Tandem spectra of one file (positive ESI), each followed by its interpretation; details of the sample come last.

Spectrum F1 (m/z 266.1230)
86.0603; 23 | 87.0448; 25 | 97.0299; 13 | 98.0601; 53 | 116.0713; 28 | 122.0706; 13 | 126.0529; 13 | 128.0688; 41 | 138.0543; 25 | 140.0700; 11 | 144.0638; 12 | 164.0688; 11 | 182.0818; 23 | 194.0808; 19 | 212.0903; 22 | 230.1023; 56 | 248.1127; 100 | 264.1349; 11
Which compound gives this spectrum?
Likely formula C10H19NO7 ([M+H]+, ion C10H20NO7+). Likely class: Carboxylic acids and derivatives. Confidence 0.93. RT = 18 s.
Assigned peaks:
248.1127: C10H18NO6+ (H2O lost)
230.1023: C10H16NO5+ (2 H2O lost)
212.0903: C10H14NO4+ (3 H2O lost)
194.0808: C10H12NO3+ (H8O4 lost)
182.0818: C9H12NO3+ (CH8O4 lost)
164.0688: C9H10NO2+
144.0638: C6H10NO3+
140.0700: C7H10NO2+
138.0543: C7H8NO2+
128.0688: C6H10NO2+
116.0713: C5H10NO2+
98.0601: C5H8NO+
87.0448: C4H7O2+
86.0603: C4H8NO+
Chance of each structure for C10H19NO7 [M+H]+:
1-[(3-carboxypropyl)amino]-1-deoxy-fructofuranose, O=C(O)CCCNCC1(O)OC(CO)C(O)C1O 30%
O=C(O)CCCNCC1(O)OCC(O)C(O)C1O 9%
O=C(O)CCCNC1C(O)OC(CO)C(O)C1O 6%
O=C(O)CCCNCC(=O)C(O)C(O)C(O)CO 4%
O=C(O)CCCNCC1OC(O)(CO)C(O)C1O 3%
other 48%

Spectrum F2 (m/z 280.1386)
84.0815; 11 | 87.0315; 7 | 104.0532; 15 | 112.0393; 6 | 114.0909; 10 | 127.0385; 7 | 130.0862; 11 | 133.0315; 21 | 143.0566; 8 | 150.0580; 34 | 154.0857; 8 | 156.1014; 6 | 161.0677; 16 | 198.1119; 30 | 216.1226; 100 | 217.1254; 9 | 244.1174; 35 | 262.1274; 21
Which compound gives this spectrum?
Likely formula C11H21NO7 ([M+H]+, ion C11H22NO7+). Likely class: Carboxylic acids and derivatives. Confidence 0.97. RT = 19 s.
Assigned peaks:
262.1274: C11H20NO6+ (H2O lost)
244.1174: C11H18NO5+ (2 H2O lost)
216.1226: C10H18NO4+ (CH2O2 + H2O lost)
198.1119: C10H16NO3+ (CH6O4 lost)
156.1014: C8H14NO2+
154.0857: C8H12NO2+
130.0862: C6H12NO2+
127.0385: C6H7O3+
114.0909: C6H12NO+
112.0393: C5H6NO2+
84.0815: C5H10N+
Chance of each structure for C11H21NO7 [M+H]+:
CC(C)C(NCC(=O)C(O)C(O)C(O)CO)C(=O)O 22%
N-(1-Deoxy-1-fructosyl)valine, CC(C)C(NCC1(O)OC(CO)C(O)C1O)C(=O)O 20%
N-(1-deoxy-fructopyranos-1-yl)-valine betaine, CC(C)C(NCC1(O)OCC(O)C(O)C1O)C(=O)O 19%
CC(C)C(NC(C=O)C(O)C(O)C(O)CO)C(=O)O 8%
other 31%

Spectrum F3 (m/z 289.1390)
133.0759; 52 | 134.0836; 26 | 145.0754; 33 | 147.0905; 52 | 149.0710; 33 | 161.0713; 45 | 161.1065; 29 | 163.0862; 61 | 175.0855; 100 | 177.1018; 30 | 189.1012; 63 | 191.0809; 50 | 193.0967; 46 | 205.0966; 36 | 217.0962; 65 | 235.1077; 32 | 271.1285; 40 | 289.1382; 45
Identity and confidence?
Likely formula C12H20N2O6 ([M+H]+, ion C12H21N2O6+). Likely class: Diazines. Confidence 0.99. RT = 21 s.
Assigned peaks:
289.1382: C12H21N2O6+ precursor
271.1285: C12H19N2O5+ (H2O lost)
235.1077: C12H15N2O3+ (3 H2O lost)
217.0962: C12H13N2O2+ (H8O4 lost)
205.0966: C11H13N2O2+ (CH8O4 lost)
193.0967: C10H13N2O2+ (C2H8O4 lost)
191.0809: C10H11N2O2+ (C2H10O4 lost)
189.1012: C11H13N2O+
177.1018: C10H13N2O+
175.0855: C10H11N2O+
163.0862: C9H11N2O+
161.1065: C10H13N2+
161.0713: C9H9N2O+
149.0710: C8H9N2O+
147.0905: C9H11N2+
145.0754: C9H9N2+
133.0759: C8H9N2+
Chance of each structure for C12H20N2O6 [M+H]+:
4-[6-(2,3,4-trihydroxybutyl)pyrazin-2-yl]butane-1,2,3-triol, OCC(O)C(O)Cc1cncc(CC(O)C(O)CO)n1 9%
4-[5-(2,3,4-trihydroxybutyl)pyrazin-2-yl]butane-1,2,3-triol, OCC(O)C(O)Cc1cnc(CC(O)C(O)CO)cn1 (in silico) 6%
other 85%

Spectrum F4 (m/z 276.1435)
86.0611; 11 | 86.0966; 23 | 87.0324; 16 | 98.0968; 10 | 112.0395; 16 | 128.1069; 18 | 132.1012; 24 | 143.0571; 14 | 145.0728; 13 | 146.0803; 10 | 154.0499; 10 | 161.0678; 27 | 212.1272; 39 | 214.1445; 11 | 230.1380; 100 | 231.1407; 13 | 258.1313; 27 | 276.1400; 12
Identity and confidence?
The ion is C12H22NO6+. Likely class: Carboxylic acids and derivatives. Confidence 1.00. RT = 22 s.
Assigned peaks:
276.1400: C12H22NO6+ precursor
258.1313: C12H20NO5+ (H2O lost)
230.1380: C11H20NO4+ (CH2O2 lost)
214.1445: C11H20NO3+ (CH2O3 lost)
212.1272: C11H18NO3+ (CH2O2 + H2O lost)
146.0803: C6H12NO3+
132.1012: C6H14NO2+
128.1069: C7H14NO+
112.0395: C5H6NO2+
98.0968: C6H12N+
86.0966: C5H12N+

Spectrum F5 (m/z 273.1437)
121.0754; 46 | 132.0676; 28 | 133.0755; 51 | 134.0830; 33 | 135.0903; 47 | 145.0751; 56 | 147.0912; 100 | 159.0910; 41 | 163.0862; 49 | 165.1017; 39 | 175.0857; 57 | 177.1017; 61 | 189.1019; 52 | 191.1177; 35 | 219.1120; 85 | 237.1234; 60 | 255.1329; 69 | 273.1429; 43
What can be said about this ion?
Likely formula C12H20N2O5 ([M+H]+, ion C12H21N2O5+). Likely class: Diazines. Confidence 0.99. RT = 23 s.
Assigned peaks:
273.1429: C12H21N2O5+ precursor
255.1329: C12H19N2O4+ (H2O lost)
237.1234: C12H17N2O3+ (2 H2O lost)
219.1120: C12H15N2O2+ (3 H2O lost)
191.1177: C11H15N2O+ (CH6O4 lost)
189.1019: C11H13N2O+ (CH8O4 lost)
177.1017: C10H13N2O+ (C2H8O4 lost)
175.0857: C10H11N2O+ (C2H10O4 lost)
165.1017: C9H13N2O+
163.0862: C9H11N2O+
159.0910: C10H11N2+
147.0912: C9H11N2+
145.0751: C9H9N2+
135.0903: C8H11N2+
133.0755: C8H9N2+
121.0754: C7H9N2+
Chance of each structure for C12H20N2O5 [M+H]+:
4-[5-(3,4-dihydroxybutyl)pyrazin-2-yl]butane-1,2,3-triol, OCC(O)CCc1cnc(CC(O)C(O)CO)cn1 18%
other 82%

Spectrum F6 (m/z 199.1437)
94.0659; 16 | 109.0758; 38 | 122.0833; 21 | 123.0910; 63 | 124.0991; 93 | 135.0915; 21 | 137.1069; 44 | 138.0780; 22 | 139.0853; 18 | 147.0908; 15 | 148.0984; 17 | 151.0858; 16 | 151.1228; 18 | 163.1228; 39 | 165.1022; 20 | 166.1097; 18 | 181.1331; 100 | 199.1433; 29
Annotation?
The ion is C10H19N2O2+. Confidence 0.99. RT = 24 s.
Assigned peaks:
199.1433: C10H19N2O2+ precursor
181.1331: C10H17N2O+ (H2O lost)
165.1022: C9H13N2O+ (CH6O lost)
163.1228: C10H15N2+ (2 H2O lost)
151.1228: C9H15N2+ (CH4O2 lost)
151.0858: C8H11N2O+ (C2H8O lost)
147.0908: C9H11N2+ (CH8O2 lost)
139.0853: C7H11N2O+ (C3H8O lost)
137.1069: C8H13N2+ (C2H6O2 lost)
135.0915: C8H11N2+ (C2H8O2 lost)
123.0910: C7H11N2+ (C3H8O2 lost)
109.0758: C6H9N2+ (C4H10O2 lost)
94.0659: C6H8N+

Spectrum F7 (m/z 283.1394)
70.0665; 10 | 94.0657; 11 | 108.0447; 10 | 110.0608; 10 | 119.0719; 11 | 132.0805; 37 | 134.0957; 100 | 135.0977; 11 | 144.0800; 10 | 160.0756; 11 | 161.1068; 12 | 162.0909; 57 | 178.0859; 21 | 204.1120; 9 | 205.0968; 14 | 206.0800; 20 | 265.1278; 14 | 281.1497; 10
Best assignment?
Likely formula C12H18N4O4 ([M+H]+, ion C12H19N4O4+). Likely class: Carboxylic acids and derivatives. Confidence 0.93. RT = 24 s.
Assigned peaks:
265.1278: C12H17N4O3+ (H2O lost)
206.0800: C11H12NO3+ (CH7N3O lost)
205.0968: C11H13N2O2+ (CH6N2O2 lost)
204.1120: C11H14N3O+ (CH5NO3 lost)
178.0859: C10H12NO2+
162.0909: C10H12NO+
161.1068: C10H13N2+
160.0756: C10H10NO+
144.0800: C10H10N+
134.0957: C9H12N+
132.0805: C9H10N+
110.0608: C6H8NO+
108.0447: C6H6NO+
94.0657: C6H8N+

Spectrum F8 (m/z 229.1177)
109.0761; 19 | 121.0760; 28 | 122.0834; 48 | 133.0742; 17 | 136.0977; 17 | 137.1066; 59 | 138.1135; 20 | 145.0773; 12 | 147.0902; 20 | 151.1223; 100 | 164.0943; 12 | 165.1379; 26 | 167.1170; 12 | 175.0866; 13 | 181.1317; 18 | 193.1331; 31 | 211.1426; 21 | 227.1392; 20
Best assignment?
Likely formula C10H16N2O4 ([M+H]+, ion C10H17N2O4+). Likely class: Diazines. Confidence 0.97. RT = 24 s.
Assigned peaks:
175.0866: C10H11N2O+ (3 H2O lost)
167.1170: C9H15N2O+ (CH2O3 lost)
151.1223: C9H15N2+ (CH2O4 lost)
147.0902: C9H11N2+ (CH6O4 lost)
137.1066: C8H13N2+ (C2H4O4 lost)
133.0742: C8H9N2+ (C2H8O4 lost)
121.0760: C7H9N2+
109.0761: C6H9N2+
Chance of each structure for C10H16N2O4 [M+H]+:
1-(5,6-dimethylpyrazin-2-yl)butane-1,2,3,4-tetrol, Cc1ncc(C(O)C(O)C(O)CO)nc1C 11%
1-(5-ethylpyrazin-2-yl)butane-1,2,3,4-tetrol, CCc1cnc(C(O)C(O)C(O)CO)cn1 5%
other 84%

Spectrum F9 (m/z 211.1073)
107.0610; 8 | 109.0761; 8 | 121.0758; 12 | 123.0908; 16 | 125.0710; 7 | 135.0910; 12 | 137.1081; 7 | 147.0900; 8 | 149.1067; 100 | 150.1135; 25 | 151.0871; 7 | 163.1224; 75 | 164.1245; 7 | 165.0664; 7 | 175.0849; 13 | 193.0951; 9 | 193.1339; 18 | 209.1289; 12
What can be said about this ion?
Tentative composition C10H15N2O3+. Confidence 0.86. RT = 26 s.
Assigned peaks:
193.0951: C10H13N2O2+ (H2O lost)
175.0849: C10H11N2O+ (2 H2O lost)
165.0664: C8H9N2O2+ (C2H6O lost)
151.0871: C8H11N2O+ (C2H4O2 lost)
149.1067: C9H13N2+ (CH2O3 lost)
147.0900: C9H11N2+ (CH2O2 + H2O lost)
135.0910: C8H11N2+ (C2H4O3 lost)
125.0710: C6H9N2O+ (C4H6O2 lost)
123.0908: C7H11N2+ (C3H4O3 lost)
121.0758: C7H9N2+ (C3H6O3 lost)
109.0761: C6H9N2+
107.0610: C6H7N2+

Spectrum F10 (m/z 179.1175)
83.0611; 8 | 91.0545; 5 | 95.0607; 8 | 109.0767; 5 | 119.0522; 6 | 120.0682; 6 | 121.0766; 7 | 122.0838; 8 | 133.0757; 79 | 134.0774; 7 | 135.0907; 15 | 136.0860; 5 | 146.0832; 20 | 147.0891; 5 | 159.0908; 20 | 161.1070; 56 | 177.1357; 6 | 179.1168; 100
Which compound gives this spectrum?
The ion is C10H15N2O+. Confidence 0.99. RT = 27 s.
Assigned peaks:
179.1168: C10H15N2O+ precursor
161.1070: C10H13N2+ (H2O lost)
135.0907: C8H11N2+ (C2H4O lost)
133.0757: C8H9N2+ (C2H6O lost)
121.0766: C7H9N2+ (C3H6O lost)
109.0767: C6H9N2+ (C4H6O lost)
95.0607: C5H7N2+ (C5H8O lost)
91.0545: C7H7+ (C3H8N2O lost)
83.0611: C4H7N2+ (C6H8O lost)

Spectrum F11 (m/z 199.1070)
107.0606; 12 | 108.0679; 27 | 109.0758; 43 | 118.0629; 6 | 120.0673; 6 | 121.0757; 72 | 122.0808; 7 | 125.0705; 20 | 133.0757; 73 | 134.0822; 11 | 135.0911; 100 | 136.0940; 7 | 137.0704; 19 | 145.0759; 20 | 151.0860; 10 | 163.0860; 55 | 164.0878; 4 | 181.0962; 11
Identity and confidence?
The ion is C9H15N2O3+. Likely class: Diazines. Confidence 1.00. RT = 29 s.
Assigned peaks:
181.0962: C9H13N2O2+ (H2O lost)
163.0860: C9H11N2O+ (2 H2O lost)
151.0860: C8H11N2O+ (CH4O2 lost)
145.0759: C9H9N2+ (3 H2O lost)
137.0704: C7H9N2O+ (C2H6O2 lost)
135.0911: C8H11N2+ (CH2O2 + H2O lost)
133.0757: C8H9N2+ (CH6O3 lost)
125.0705: C6H9N2O+ (C3H6O2 lost)
121.0757: C7H9N2+ (C2H6O3 lost)
109.0758: C6H9N2+ (C3H6O3 lost)
107.0606: C6H7N2+ (C3H8O3 lost)

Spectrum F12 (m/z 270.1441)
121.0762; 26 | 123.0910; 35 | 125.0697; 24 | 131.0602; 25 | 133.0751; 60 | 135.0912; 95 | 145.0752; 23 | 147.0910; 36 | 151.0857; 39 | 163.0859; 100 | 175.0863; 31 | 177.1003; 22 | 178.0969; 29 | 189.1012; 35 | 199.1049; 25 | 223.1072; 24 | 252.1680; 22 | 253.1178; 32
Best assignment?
Likely formula C12H19N3O4 ([M+H]+, ion C12H20N3O4+). Confidence 0.75. RT = 32 s.
Assigned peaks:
253.1178: C12H17N2O4+ (NH3 lost)
223.1072: C11H15N2O3+ (CH5NO lost)
189.1012: C11H13N2O+ (CH7NO3 lost)
178.0969: C9H12N3O+ (C3H8O3 lost)
177.1003: C10H13N2O+ (C2H7NO3 lost)
175.0863: C10H11N2O+ (C2H9NO3 lost)
163.0859: C9H11N2O+
151.0857: C8H11N2O+
147.0910: C9H11N2+
145.0752: C9H9N2+
135.0912: C8H11N2+
133.0751: C8H9N2+
131.0602: C8H7N2+
125.0697: C6H9N2O+
123.0910: C7H11N2+
121.0762: C7H9N2+

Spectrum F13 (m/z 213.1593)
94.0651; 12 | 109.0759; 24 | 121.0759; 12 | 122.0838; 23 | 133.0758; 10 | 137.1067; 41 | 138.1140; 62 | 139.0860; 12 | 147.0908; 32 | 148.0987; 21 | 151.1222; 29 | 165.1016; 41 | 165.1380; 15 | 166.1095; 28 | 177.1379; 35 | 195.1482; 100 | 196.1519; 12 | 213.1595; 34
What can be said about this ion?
The ion is C11H21N2O2+. Likely class: Azoles. Confidence 0.99. RT = 33 s.
Assigned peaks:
213.1595: C11H21N2O2+ precursor
195.1482: C11H19N2O+ (H2O lost)
177.1379: C11H17N2+ (2 H2O lost)
165.1380: C10H17N2+ (CH4O2 lost)
165.1016: C9H13N2O+ (C2H8O lost)
151.1222: C9H15N2+ (C2H6O2 lost)
147.0908: C9H11N2+ (C2H10O2 lost)
139.0860: C7H11N2O+ (C4H10O lost)
137.1067: C8H13N2+ (C3H8O2 lost)
133.0758: C8H9N2+ (C3H12O2 lost)
109.0759: C6H9N2+
94.0651: C6H8N+

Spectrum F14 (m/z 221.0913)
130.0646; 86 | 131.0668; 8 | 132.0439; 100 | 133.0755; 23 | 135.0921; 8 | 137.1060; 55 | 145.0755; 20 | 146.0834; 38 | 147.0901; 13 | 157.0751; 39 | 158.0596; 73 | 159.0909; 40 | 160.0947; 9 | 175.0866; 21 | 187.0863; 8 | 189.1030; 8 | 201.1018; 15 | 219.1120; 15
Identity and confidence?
Likely formula C11H12N2O3 ([M+H]+, ion C11H13N2O3+). Confidence 0.95. RT = 34 s.
Assigned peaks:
175.0866: C10H11N2O+ (CH2O2 lost)
159.0909: C10H11N2+ (CH2O3 lost)
158.0596: C10H8NO+ (CH5NO2 lost)
157.0751: C10H9N2+ (CH2O2 + H2O lost)
147.0901: C9H11N2+ (C2H2O3 lost)
145.0755: C9H9N2+ (C2H4O3 lost)
137.1060: C8H13N2+ (C3O3 lost)
135.0921: C8H11N2+ (C3H2O3 lost)
133.0755: C8H9N2+ (C3H4O3 lost)
132.0439: C8H6NO+ (C3H7NO2 lost)
130.0646: C9H8N+ (C2H5NO3 lost)
Chance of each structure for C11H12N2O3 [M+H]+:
Oxindolylalanine, NC(CC1C(=O)Nc2ccccc21)C(=O)O 45%
2-amino-3-(3-hydroxyindol-3-yl)propanoic acid, NC(CC1(O)C=Nc2ccccc21)C(=O)O 4%
O=C(O)C1CC2c3ccccc3NOC2N1 3%
other 48%

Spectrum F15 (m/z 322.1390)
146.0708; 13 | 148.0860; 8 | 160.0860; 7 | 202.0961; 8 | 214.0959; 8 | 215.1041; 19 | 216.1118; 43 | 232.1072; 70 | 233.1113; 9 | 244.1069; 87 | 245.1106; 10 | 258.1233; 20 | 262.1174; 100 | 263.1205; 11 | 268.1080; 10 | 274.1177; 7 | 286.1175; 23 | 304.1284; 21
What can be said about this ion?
Likely formula C15H19N3O5 ([M+H]+, ion C15H20N3O5+). Confidence 0.98. RT = 36 s.
Assigned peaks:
304.1284: C15H18N3O4+ (H2O lost)
286.1175: C15H16N3O3+ (2 H2O lost)
274.1177: C14H16N3O3+ (CH4O2 lost)
268.1080: C15H14N3O2+ (3 H2O lost)
262.1174: C13H16N3O3+ (C2H4O2 lost)
258.1233: C14H16N3O2+ (CH2O2 + H2O lost)
244.1069: C13H14N3O2+ (C2H6O3 lost)
232.1072: C12H14N3O2+ (C3H6O3 lost)
216.1118: C12H14N3O+
214.0959: C12H12N3O+
202.0961: C11H12N3O+
160.0860: C9H10N3+
148.0860: C8H10N3+
146.0708: C8H8N3+

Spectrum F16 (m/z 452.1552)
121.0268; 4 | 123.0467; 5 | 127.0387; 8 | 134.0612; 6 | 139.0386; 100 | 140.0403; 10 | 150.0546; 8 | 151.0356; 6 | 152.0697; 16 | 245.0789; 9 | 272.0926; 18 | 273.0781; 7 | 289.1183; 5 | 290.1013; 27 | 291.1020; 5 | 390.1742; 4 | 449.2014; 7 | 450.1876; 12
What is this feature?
The ion is C21H26NO10+. Likely class: Flavonoids. Confidence 0.99. RT = 40 s.
Assigned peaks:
290.1013: C15H16NO5+
272.0926: C15H14NO4+
245.0789: C14H13O4+
152.0697: C8H10NO2+
150.0546: C8H8NO2+
139.0386: C7H7O3+
127.0387: C6H7O3+
121.0268: C7H5O2+

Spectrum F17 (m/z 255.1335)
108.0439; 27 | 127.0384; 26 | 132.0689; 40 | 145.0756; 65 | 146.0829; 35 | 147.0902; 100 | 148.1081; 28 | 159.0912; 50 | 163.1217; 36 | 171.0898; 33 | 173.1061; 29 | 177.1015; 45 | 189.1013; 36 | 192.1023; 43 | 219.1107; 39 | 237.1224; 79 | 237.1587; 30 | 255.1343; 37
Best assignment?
Likely formula C12H18N2O4 ([M+H]+, ion C12H19N2O4+). Confidence 0.81. RT = 41 s.
Assigned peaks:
255.1343: C12H19N2O4+ precursor
237.1224: C12H17N2O3+ (H2O lost)
219.1107: C12H15N2O2+ (2 H2O lost)
192.1023: C11H14NO2+ (CH5NO2 lost)
189.1013: C11H13N2O+ (CH6O3 lost)
177.1015: C10H13N2O+ (C2H6O3 lost)
173.1061: C11H13N2+ (CH6O4 lost)
171.0898: C11H11N2+ (CH8O4 lost)
163.1217: C10H15N2+ (C2H4O4 lost)
159.0912: C10H11N2+ (C2H8O4 lost)
147.0902: C9H11N2+
145.0756: C9H9N2+
127.0384: C6H7O3+
108.0439: C6H6NO+

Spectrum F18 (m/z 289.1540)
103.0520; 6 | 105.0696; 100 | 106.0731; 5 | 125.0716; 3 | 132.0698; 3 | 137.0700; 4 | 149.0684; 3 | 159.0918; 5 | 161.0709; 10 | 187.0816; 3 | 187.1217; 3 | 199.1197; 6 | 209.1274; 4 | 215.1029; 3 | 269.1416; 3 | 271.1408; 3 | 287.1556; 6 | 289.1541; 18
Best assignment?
Tentative composition C16H21N2O3+. Confidence 0.56. RT = 43 s.
Assigned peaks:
289.1541: C16H21N2O3+ precursor
161.0709: C9H9N2O+
159.0918: C10H11N2+
105.0696: C8H9+
Chance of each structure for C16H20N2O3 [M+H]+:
CC(C)CC1(CCc2ccccc2)C(=O)NC(=O)NC1=O 6%
Cc1ccc(CNC2(Cc3cc(CO)on3)COC2)cc1 (in silico) 5%
other 89%

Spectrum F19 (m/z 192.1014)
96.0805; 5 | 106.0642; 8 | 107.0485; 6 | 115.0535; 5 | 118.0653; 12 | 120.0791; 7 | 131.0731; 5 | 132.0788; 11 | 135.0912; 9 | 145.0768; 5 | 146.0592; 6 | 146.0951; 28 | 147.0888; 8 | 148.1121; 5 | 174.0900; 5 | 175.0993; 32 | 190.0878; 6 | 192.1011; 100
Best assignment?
The ion is C11H14NO2+. Confidence 0.98. RT = 43 s.
Assigned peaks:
192.1011: C11H14NO2+ precursor
174.0900: C11H12NO+ (H2O lost)
148.1121: C10H14N+ (CO2 lost)
146.0951: C10H12N+ (CH2O2 lost)
146.0592: C9H8NO+ (C2H6O lost)
120.0791: C8H10N+ (C3H4O2 lost)
118.0653: C8H8N+ (C3H6O2 lost)
115.0535: C9H7+ (C2H7NO2 lost)
107.0485: C7H7O+ (C4H7NO lost)
106.0642: C7H8N+ (C4H6O2 lost)
96.0805: C6H10N+ (C5H4O2 lost)

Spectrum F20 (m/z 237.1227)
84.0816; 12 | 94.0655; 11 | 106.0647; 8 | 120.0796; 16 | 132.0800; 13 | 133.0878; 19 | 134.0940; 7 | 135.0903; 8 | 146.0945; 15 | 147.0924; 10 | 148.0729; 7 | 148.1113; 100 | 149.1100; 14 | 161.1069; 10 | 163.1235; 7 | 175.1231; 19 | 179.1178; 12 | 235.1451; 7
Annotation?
Tentative composition C12H17N2O3+. Confidence 0.81. RT = 44 s.
Assigned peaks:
179.1178: C10H15N2O+ (C2H2O2 lost)
175.1231: C11H15N2+ (CH2O3 lost)
163.1235: C10H15N2+ (C2H2O3 lost)
161.1069: C10H13N2+ (C2H4O3 lost)
148.1113: C10H14N+ (C2H3NO3 lost)
146.0945: C10H12N+ (C2H5NO3 lost)
135.0903: C8H11N2+
132.0800: C9H10N+
120.0796: C8H10N+
106.0647: C7H8N+
94.0655: C6H8N+
84.0816: C5H10N+

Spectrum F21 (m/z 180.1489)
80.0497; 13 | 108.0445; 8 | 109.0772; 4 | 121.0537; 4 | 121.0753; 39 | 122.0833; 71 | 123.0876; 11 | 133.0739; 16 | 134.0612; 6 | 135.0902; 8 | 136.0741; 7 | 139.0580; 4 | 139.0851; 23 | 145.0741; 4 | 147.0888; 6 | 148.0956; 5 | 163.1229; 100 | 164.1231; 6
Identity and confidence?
Likely formula C10H17N3 ([M+H]+, ion C10H18N3+). Confidence 0.94. RT = 47 s.
Assigned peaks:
163.1229: C10H15N2+ (NH3 lost)
135.0902: C8H11N2+ (C2H7N lost)
121.0753: C7H9N2+ (C3H9N lost)
80.0497: C5H6N+

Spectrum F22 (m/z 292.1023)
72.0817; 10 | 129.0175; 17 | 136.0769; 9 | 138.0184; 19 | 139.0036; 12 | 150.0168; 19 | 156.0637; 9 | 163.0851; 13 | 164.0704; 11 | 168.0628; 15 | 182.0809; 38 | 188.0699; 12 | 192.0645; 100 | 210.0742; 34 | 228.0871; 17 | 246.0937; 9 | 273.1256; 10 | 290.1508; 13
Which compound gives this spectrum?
Likely formula C11H17NO8 ([M+H]+, ion C11H18NO8+). Likely class: Carboxylic acids and derivatives. Confidence 0.95. RT = 48 s.
Assigned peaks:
228.0871: C10H14NO5+ (CH2O2 + H2O lost)
210.0742: C10H12NO4+ (CH6O4 lost)
192.0645: C10H10NO3+
182.0809: C9H12NO3+
164.0704: C9H10NO2+
156.0637: C7H10NO3+
150.0168: C7H4NO3+
138.0184: C6H4NO3+
129.0175: C5H5O4+
72.0817: C4H10N+
Chance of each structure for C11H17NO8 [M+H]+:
CC(C)C(NC(=O)CC(O)(CC(=O)O)C(=O)O)C(=O)O (in silico) 10%
CC(C)C(NC(=O)C(O)(CC(=O)O)CC(=O)O)C(=O)O (in silico) 8%
other 82%

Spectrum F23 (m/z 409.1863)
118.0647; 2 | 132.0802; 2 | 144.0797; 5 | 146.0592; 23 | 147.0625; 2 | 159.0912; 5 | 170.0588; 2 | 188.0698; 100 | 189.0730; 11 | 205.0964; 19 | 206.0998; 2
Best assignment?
The ion is C22H25N4O4+. Likely class: Indoles and derivatives. Confidence 0.99. RT = 52 s.
Assigned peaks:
205.0964: C11H13N2O2+
188.0698: C11H10NO2+
159.0912: C10H11N2+
146.0592: C9H8NO+
144.0797: C10H10N+
Chance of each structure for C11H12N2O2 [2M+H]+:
Tryptophan, NC(Cc1c[nH]c2ccccc12)C(=O)O 30%
other 70%

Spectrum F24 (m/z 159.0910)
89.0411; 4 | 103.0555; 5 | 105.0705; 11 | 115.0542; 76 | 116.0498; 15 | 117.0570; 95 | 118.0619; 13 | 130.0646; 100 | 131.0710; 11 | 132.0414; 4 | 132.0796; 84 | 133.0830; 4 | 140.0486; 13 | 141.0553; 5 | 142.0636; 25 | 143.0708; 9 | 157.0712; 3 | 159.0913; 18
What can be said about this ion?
Likely formula C10H10N2 ([M+H]+, ion C10H11N2+). Likely class: Indoles and derivatives. Confidence 0.94. RT = 54 s.
Assigned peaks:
159.0913: C10H11N2+ precursor
142.0636: C10H8N+ (NH3 lost)
132.0796: C9H10N+ (HCN lost)
130.0646: C9H8N+ (CH3N lost)
116.0498: C8H6N+ (C2H5N lost)
115.0542: C9H7+ (CH4N2 lost)
105.0705: C8H9+ (C2H2N2 lost)
Chance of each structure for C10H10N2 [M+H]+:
1,2,3,4-tetrahydropyrrolo[2,3-b]indole, c1ccc2c3c([nH]c2c1)NCC3 39%
3-(aziridin-2-yl)-1H-indole, c1ccc2c(C3CN3)c[nH]c2c1 10%
2-(1H-indol-3-yl)ethanimine, N=CCc1c[nH]c2ccccc12 6%
other 45%

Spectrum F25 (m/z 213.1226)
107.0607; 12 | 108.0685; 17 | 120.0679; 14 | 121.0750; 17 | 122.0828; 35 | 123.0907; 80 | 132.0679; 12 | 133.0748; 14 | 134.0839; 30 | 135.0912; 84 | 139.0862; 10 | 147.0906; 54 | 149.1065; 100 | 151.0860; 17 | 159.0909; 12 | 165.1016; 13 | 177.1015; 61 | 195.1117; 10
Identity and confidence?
Likely formula C10H16N2O3 ([M+H]+, ion C10H17N2O3+). Likely class: Diazines. Confidence 0.98. RT = 59 s.
Assigned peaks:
195.1117: C10H15N2O2+ (H2O lost)
177.1015: C10H13N2O+ (2 H2O lost)
165.1016: C9H13N2O+ (CH4O2 lost)
159.0909: C10H11N2+ (3 H2O lost)
151.0860: C8H11N2O+ (C2H6O2 lost)
149.1065: C9H13N2+ (CH2O2 + H2O lost)
147.0906: C9H11N2+ (CH6O3 lost)
139.0862: C7H11N2O+ (C3H6O2 lost)
135.0912: C8H11N2+ (C2H6O3 lost)
133.0748: C8H9N2+ (C2H8O3 lost)
123.0907: C7H11N2+ (C3H6O3 lost)
121.0750: C7H9N2+ (C3H8O3 lost)
107.0607: C6H7N2+
Chance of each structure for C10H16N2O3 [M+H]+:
4-(5,6-dimethylpyrazin-2-yl)butane-1,2,3-triol, Cc1ncc(CC(O)C(O)CO)nc1C 13%
Cc1cnc(C)c(CC(O)C(O)CO)n1 (in silico) 6%
Cc1cnc(CC(O)C(O)CO)c(C)n1 (in silico) 3%
other 78%

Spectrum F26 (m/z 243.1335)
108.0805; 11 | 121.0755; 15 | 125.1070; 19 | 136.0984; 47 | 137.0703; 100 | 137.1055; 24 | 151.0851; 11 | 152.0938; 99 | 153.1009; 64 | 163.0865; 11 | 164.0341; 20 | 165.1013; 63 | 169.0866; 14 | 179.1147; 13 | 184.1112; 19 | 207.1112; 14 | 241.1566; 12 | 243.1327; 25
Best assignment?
Likely formula C11H18N2O4 ([M+H]+, ion C11H19N2O4+). Likely class: Diazines. Confidence 0.99. RT = 62 s.
Assigned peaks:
243.1327: C11H19N2O4+ precursor
207.1112: C11H15N2O2+ (2 H2O lost)
165.1013: C9H13N2O+ (C2H6O3 lost)
163.0865: C9H11N2O+ (C2H8O3 lost)
153.1009: C8H13N2O+ (C3H6O3 lost)
151.0851: C8H11N2O+ (C3H8O3 lost)
137.1055: C8H13N2+
137.0703: C7H9N2O+
125.1070: C7H13N2+
121.0755: C7H9N2+
108.0805: C7H10N+

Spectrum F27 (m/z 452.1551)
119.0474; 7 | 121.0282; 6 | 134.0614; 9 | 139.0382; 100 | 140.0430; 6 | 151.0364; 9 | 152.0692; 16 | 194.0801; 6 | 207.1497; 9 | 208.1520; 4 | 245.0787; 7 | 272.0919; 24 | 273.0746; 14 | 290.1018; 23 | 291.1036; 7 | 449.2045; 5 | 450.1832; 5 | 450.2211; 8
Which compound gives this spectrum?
The ion is C21H26NO10+. Likely class: Flavonoids. Confidence 0.99. RT = 65 s.
Assigned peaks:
290.1018: C15H16NO5+
273.0746: C15H13O5+
272.0919: C15H14NO4+
245.0787: C14H13O4+
194.0801: C10H12NO3+
152.0692: C8H10NO2+
139.0382: C7H7O3+
121.0282: C7H5O2+
119.0474: C8H7O+

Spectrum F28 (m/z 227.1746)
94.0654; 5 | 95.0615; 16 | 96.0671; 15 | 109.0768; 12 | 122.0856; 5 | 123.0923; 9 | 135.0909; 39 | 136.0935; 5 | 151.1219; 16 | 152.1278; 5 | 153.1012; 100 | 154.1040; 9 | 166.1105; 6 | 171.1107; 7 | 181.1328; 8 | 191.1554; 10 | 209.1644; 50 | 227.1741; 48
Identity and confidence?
The ion is C12H23N2O2+. Likely class: Azoles. Confidence 0.99. RT = 67 s.
Assigned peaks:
227.1741: C12H23N2O2+ precursor
209.1644: C12H21N2O+ (H2O lost)
181.1328: C10H17N2O+ (C2H6O lost)
171.1107: C8H15N2O2+ (C4H8 lost)
153.1012: C8H13N2O+ (C4H10O lost)
151.1219: C9H15N2+ (C3H8O2 lost)
123.0923: C7H11N2+
109.0768: C6H9N2+
94.0654: C6H8N+

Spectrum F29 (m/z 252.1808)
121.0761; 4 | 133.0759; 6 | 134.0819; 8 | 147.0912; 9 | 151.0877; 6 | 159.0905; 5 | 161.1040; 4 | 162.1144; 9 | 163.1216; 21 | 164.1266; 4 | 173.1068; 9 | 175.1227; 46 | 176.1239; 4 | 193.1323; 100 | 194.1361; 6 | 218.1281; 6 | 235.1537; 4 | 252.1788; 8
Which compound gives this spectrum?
Likely formula C12H21N5O ([M+H]+, ion C12H22N5O+). Confidence 0.92. RT = 72 s.
Assigned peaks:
252.1788: C12H22N5O+ precursor
235.1537: C12H19N4O+ (NH3 lost)
193.1323: C11H17N2O+ (CH5N3 lost)
175.1227: C11H15N2+ (CH7N3O lost)
173.1068: C11H13N2+ (CH9N3O lost)
163.1216: C10H15N2+ (C2H7N3O lost)
159.0905: C10H11N2+ (C2H11N3O lost)
147.0912: C9H11N2+
133.0759: C8H9N2+
121.0761: C7H9N2+

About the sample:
Sample origin: Solanum tuberosum
Acquired on: maXis
Preparation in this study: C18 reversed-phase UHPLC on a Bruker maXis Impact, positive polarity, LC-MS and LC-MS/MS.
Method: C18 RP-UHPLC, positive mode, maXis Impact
Dataset: Food potato 2018
Keywords: Food, potato
